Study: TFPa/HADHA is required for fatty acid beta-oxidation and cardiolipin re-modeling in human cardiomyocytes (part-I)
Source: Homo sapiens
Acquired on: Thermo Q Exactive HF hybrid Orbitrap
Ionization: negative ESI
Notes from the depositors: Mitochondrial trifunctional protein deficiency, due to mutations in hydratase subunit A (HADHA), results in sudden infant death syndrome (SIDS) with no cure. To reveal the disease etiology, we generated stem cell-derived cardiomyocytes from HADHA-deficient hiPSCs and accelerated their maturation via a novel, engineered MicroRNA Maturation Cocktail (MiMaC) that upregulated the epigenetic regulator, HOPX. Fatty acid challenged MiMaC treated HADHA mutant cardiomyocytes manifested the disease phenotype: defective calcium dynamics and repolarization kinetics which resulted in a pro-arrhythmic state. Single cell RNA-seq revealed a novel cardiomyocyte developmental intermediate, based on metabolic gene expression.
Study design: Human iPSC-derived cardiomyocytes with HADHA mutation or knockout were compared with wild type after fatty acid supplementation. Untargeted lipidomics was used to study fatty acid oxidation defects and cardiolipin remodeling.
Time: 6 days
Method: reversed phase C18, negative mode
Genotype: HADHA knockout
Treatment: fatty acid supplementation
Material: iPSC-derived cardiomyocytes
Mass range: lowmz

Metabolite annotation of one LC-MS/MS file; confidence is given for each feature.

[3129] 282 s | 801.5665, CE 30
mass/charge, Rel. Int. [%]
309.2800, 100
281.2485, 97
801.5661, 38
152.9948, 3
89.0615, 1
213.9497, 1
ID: Head-group and chain ions give phosphatidylglycerol (or its isomer BMP): PG 18:1_20:1, C44H83O10P, [M-H]-.
Peak assignments: 281.2485 C18H33O2-; 309.2800 C20H37O2-; 801.5661 precursor

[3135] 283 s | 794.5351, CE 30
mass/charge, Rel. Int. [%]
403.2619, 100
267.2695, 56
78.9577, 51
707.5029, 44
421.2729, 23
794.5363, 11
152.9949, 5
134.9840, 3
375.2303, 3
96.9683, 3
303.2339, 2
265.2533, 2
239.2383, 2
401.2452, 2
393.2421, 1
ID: The ion is C44H77NO9P-. (p = 0.99).
Peak assignments: 152.9949 C3H6O5P-; 267.2695 C18H35O-; 403.2619 C21H40O5P-; 421.2729 C21H42O6P-; 707.5029 C41H72O7P- loss of C3H5NO2; 794.5363 precursor

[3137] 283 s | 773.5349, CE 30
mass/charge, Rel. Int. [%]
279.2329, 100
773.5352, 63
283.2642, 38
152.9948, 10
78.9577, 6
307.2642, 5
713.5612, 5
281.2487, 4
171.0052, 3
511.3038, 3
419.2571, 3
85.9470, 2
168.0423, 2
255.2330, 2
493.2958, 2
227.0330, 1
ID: Head-group and chain ions give phosphatidylglycerol (or its isomer BMP): PG 18:0_18:2, C42H79O10P, [M-H]-.
Peak assignments: 152.9948 C3H6O5P-; 279.2329 C18H31O2-; 281.2487 C18H33O2-; 283.2642 C18H35O2-; 307.2642 C20H35O2-; 773.5352 precursor
